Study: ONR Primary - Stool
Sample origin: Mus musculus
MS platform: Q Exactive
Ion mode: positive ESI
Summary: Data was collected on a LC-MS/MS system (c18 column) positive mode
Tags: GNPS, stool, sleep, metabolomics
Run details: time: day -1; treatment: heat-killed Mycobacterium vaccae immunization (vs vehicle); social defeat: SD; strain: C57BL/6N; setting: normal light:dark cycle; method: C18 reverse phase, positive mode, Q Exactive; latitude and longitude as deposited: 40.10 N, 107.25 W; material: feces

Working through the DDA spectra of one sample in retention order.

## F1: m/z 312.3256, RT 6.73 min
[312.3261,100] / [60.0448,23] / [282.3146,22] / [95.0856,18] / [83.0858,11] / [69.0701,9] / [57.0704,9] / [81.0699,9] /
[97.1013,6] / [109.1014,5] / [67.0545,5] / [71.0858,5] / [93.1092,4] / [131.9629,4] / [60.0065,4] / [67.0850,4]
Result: Composition C20H42NO+; not identified further.
Assigned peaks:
  57.0704 C4H9+
  60.0448 C2H6NO+
  67.0545 C5H7+
  69.0701 C5H9+
  71.0858 C5H11+
  81.0699 C6H9+
  83.0858 C6H11+
  95.0856 C7H11+
  97.1013 C7H13+
  109.1014 C8H13+
  312.3261 C20H42NO+ (precursor)

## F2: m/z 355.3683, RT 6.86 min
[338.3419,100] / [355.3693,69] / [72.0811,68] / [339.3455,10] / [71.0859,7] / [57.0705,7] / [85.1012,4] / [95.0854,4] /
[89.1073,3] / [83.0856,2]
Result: C22H47N2O+; most likely C22H46N2O as [M+H]+. No structure assigned. Likely class: Fatty Acyls.
Assigned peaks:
  57.0705 C4H9+
  71.0859 C5H11+
  72.0811 C4H10N+
  85.1012 C6H13+
  338.3419 C22H44NO+ (loss of NH3)
  355.3693 C22H47N2O+ (precursor)

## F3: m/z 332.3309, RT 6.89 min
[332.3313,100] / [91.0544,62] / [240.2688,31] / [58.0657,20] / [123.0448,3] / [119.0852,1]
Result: Composition C23H42N+; not identified further. Likely class: Benzene and substituted derivatives.
Assigned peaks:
  58.0657 C3H8N+
  91.0544 C7H7+
  240.2688 C16H34N+ (loss of C7H8)
  332.3313 C23H42N+ (precursor)

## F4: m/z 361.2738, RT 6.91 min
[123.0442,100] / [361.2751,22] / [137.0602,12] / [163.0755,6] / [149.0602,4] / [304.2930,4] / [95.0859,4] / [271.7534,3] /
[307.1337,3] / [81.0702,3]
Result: Composition C23H37O3+; not identified further.
Assigned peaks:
  123.0442 C7H7O2+
  137.0602 C8H9O2+
  163.0755 C10H11O2+ (loss of C13H26O)
  361.2751 C23H37O3+ (precursor)

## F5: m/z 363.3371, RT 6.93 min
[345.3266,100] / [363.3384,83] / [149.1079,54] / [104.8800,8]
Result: Composition C23H43N2O+; not identified further.
Candidates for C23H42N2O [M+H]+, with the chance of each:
  1-(2-octadec-9-enyl-1H-imidazol-5-yl)ethanol, CCCCCCCCC=CCCCCCCCCc1ncc(C(C)O)[nH]1 0.11
  2-(dioctylamino)-1-pyridin-3-ylethanol, CCCCCCCCN(CCCCCCCC)CC(O)c1cccnc1 0.06
  CCCCCCCCCCCCCCCC=Cc1nc(C(C)O)cn1C 0.04
  other 0.79
Assigned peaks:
  149.1079 C9H13N2+
  345.3266 C23H41N2+ (loss of H2O)
  363.3384 C23H43N2O+ (precursor)

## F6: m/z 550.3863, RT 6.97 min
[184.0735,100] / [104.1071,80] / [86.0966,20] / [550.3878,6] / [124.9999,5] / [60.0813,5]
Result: Level 3: LPC 20:1 | C28H56NO7P | [M+H]+. Double-bond position and branching are not determined.
Assigned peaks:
  60.0813 C3H10N+
  86.0966 C5H12N+
  104.1071 C5H14NO+
  124.9999 C2H6O4P+
  184.0735 C5H15NO4P+
  550.3878 C28H57NO7P+ (precursor)

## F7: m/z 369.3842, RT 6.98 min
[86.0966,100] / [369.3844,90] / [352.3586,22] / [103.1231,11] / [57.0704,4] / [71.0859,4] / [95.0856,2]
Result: C23H49N2O+; most likely C23H48N2O as [M+H]+. No structure assigned. Likely class: Fatty Acyls.
Candidates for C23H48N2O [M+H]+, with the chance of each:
  N-(5-aminopentyl)octadecanamide, CCCCCCCCCCCCCCCCCC(=O)NCCCCCN (in silico) 0.12
  other 0.88
Assigned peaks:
  57.0704 C4H9+
  71.0859 C5H11+
  86.0966 C5H12N+
  103.1231 C5H15N2+
  352.3586 C23H46NO+ (loss of NH3)
  369.3844 C23H49N2O+ (precursor)

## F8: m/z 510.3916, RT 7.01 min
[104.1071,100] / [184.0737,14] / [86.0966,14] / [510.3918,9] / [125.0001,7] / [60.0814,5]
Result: C26H56NO6P, seen as [M+H]+: LPC O-18:0. Compound class: ether lysophosphatidylcholine.
Assigned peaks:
  60.0814 C3H10N+
  86.0966 C5H12N+
  104.1071 C5H14NO+
  125.0001 C2H6O4P+
  184.0737 C5H15NO4P+
  510.3918 C26H57NO6P+ (precursor)

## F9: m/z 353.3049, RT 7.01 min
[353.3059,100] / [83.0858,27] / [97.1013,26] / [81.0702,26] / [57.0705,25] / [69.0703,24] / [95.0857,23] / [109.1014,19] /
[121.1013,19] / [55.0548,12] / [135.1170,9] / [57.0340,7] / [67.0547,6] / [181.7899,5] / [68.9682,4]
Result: Composition C22H41O3+; not identified further.
Assigned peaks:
  55.0548 C4H7+
  57.0340 C3H5O+
  57.0705 C4H9+
  67.0547 C5H7+
  69.0703 C5H9+
  81.0702 C6H9+
  83.0858 C6H11+
  95.0857 C7H11+
  97.1013 C7H13+
  109.1014 C8H13+
  121.1013 C9H13+
  135.1170 C10H15+
  353.3059 C22H41O3+ (precursor)

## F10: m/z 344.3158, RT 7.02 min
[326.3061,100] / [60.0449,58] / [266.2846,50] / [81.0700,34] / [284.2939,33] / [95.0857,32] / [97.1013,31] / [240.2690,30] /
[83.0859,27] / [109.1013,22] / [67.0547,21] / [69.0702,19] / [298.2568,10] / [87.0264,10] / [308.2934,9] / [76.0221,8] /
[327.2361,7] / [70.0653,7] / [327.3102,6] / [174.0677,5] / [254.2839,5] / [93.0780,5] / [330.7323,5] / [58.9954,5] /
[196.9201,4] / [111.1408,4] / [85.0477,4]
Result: Lipid Cer 20:0;O2 (C20H41NO3, [M+H]+); chains and positions are not fixed.
Assigned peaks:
  60.0449 C2H6NO+
  67.0547 C5H7+
  69.0702 C5H9+
  70.0653 C4H8N+
  81.0700 C6H9+
  83.0859 C6H11+
  95.0857 C7H11+
  97.1013 C7H13+
  109.1013 C8H13+
  240.2690 C16H34N+ (loss of C4H8O3)
  254.2839 C17H36N+ (loss of C3H6O3)
  266.2846 C18H36N+ (loss of C2H6O3)
  326.3061 C20H40NO2+ (loss of H2O)

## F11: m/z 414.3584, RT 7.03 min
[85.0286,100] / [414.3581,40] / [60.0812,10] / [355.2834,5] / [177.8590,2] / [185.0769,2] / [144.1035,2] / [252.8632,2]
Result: CAR 17:0, C24H47NO4, [M+H]+; acylcarnitine by its class-specific fragments.
Assigned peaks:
  60.0812 C3H10N+
  85.0286 C4H5O2+
  355.2834 C21H39O4+ (loss of C3H9N)
  414.3581 C24H48NO4+ (precursor)

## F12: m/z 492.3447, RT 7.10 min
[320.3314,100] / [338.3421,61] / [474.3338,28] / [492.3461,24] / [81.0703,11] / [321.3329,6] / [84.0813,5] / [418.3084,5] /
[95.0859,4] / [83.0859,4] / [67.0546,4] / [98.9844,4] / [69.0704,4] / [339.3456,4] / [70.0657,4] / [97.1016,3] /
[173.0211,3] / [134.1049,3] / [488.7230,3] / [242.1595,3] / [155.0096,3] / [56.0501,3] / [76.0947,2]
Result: Lipid LPE O-20:2 (C25H50NO6P, [M+H]+); chains and positions are not fixed.
Assigned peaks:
  81.0703 C6H9+
  84.0813 C5H10N+
  95.0859 C7H11+
  320.3314 C22H42N+ (loss of C3H9O6P)
  338.3421 C22H44NO+ (loss of C3H7O5P)
  418.3084 C22H45NO4P+ (loss of C3H6O2)
  474.3338 C25H49NO5P+ (loss of H2O)
  492.3461 C25H51NO6P+ (precursor)

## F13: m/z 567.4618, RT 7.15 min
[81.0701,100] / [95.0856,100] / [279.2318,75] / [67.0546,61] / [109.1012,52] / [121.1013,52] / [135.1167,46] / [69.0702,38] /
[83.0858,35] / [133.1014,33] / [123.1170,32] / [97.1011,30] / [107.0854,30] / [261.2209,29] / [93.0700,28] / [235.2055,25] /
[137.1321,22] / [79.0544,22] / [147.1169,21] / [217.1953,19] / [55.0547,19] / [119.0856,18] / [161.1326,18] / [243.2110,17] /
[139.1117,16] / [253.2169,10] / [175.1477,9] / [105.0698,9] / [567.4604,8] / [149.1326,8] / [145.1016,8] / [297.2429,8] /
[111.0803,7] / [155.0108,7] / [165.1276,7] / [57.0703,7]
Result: Tentative composition C34H63O6+.
Assigned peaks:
  55.0547 C4H7+
  57.0703 C4H9+
  67.0546 C5H7+
  69.0702 C5H9+
  79.0544 C6H7+
  81.0701 C6H9+
  83.0858 C6H11+
  93.0700 C7H9+
  95.0856 C7H11+
  97.1011 C7H13+
  105.0698 C8H9+
  107.0854 C8H11+
  109.1012 C8H13+
  111.0803 C7H11O+
  119.0856 C9H11+
  121.1013 C9H13+
  123.1170 C9H15+
  133.1014 C10H13+
  135.1167 C10H15+
  137.1321 C10H17+
  139.1117 C9H15O+
  145.1016 C11H13+
  147.1169 C11H15+
  149.1326 C11H17+
  161.1326 C12H17+
  165.1276 C11H17O+
  175.1477 C13H19+
  217.1953 C16H25+
  235.2055 C16H27O+
  243.2110 C18H27+
  253.2169 C16H29O2+
  261.2209 C18H29O+
  279.2318 C18H31O2+
  297.2429 C18H33O3+
  567.4604 C34H63O6+ (precursor)

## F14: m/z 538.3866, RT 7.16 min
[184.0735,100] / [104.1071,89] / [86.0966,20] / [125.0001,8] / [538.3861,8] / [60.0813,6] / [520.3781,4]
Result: LPC 19:0, C27H56NO7P, [M+H]+; lysophosphatidylcholine by its class-specific fragments.
Assigned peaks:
  60.0813 C3H10N+
  86.0966 C5H12N+
  104.1071 C5H14NO+
  125.0001 C2H6O4P+
  184.0735 C5H15NO4P+
  538.3861 C27H57NO7P+ (precursor)

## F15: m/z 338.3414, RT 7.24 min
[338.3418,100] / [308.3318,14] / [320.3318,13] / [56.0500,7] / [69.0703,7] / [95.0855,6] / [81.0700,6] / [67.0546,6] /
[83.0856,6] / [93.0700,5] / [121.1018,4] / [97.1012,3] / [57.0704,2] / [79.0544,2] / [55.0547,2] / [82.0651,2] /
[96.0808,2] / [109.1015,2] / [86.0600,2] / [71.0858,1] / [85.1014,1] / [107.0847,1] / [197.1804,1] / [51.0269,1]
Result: Composition C22H44NO+; not identified further.
Assigned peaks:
  55.0547 C4H7+
  56.0500 C3H6N+
  57.0704 C4H9+
  67.0546 C5H7+
  69.0703 C5H9+
  71.0858 C5H11+
  79.0544 C6H7+
  81.0700 C6H9+
  82.0651 C5H8N+
  83.0856 C6H11+
  85.1014 C6H13+
  86.0600 C4H8NO+
  93.0700 C7H9+
  95.0855 C7H11+
  96.0808 C6H10N+
  97.1012 C7H13+
  107.0847 C8H11+
  109.1015 C8H13+
  121.1018 C9H13+
  308.3318 C21H42N+ (loss of CH2O)
  320.3318 C22H42N+ (loss of H2O)
  338.3418 C22H44NO+ (precursor)

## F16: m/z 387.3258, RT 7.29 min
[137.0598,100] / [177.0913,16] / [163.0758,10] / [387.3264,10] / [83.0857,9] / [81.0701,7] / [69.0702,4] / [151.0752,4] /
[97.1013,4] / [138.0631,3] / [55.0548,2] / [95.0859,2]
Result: Composition C26H43O2+; not identified further.
Assigned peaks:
  69.0702 C5H9+
  81.0701 C6H9+
  83.0857 C6H11+
  137.0598 C8H9O2+
  163.0758 C10H11O2+
  177.0913 C11H13O2+
  387.3264 C26H43O2+ (precursor)

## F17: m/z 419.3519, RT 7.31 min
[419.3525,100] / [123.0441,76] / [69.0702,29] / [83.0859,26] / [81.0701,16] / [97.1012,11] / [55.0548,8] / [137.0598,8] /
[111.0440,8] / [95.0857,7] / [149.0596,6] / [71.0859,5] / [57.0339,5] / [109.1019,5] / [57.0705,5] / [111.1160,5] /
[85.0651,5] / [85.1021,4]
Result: Composition C27H47O3+; not identified further.
Candidates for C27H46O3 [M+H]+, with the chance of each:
  1-(3,5-dihydroxyphenyl)henicosan-2-one, CCCCCCCCCCCCCCCCCCCC(=O)Cc1cc(O)cc(O)c1 0.05
  2-(21-hydroxyhenicos-1-enyl)benzene-1,3-diol, OCCCCCCCCCCCCCCCCCCCC=Cc1c(O)cccc1O 0.03
  OCCCCCCC=CCCCCCCCCCCCCCc1cc(O)cc(O)c1 (in silico) 0.03
  other 0.89
Assigned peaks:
  55.0548 C4H7+
  57.0339 C3H5O+
  57.0705 C4H9+
  69.0702 C5H9+
  71.0859 C5H11+
  81.0701 C6H9+
  83.0859 C6H11+
  85.0651 C5H9O+
  85.1021 C6H13+
  95.0857 C7H11+
  97.1012 C7H13+
  109.1019 C8H13+
  111.0440 C6H7O2+
  111.1160 C8H15+
  123.0441 C7H7O2+
  137.0598 C8H9O2+
  149.0596 C9H9O2+
  419.3525 C27H47O3+ (precursor)

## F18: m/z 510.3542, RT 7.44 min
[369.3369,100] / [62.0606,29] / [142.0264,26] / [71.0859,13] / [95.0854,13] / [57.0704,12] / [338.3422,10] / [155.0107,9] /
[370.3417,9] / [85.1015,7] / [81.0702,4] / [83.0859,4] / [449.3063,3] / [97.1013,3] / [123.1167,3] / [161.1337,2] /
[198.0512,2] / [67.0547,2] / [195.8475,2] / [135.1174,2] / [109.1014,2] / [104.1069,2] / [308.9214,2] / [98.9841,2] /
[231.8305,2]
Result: Fragments are those of a lysophosphatidylethanolamine. Mass fits LPE 20:0, C25H52NO7P, as [M+H]+.
Assigned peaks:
  57.0704 C4H9+
  62.0606 C2H8NO+
  71.0859 C5H11+
  81.0702 C6H9+
  83.0859 C6H11+
  85.1015 C6H13+
  95.0854 C7H11+
  142.0264 C2H9NO4P+
  155.0107 C3H8O5P+
  338.3422 C22H44NO+ (loss of C3H9O6P)
  369.3369 C23H45O3+ (loss of C2H8NO4P)
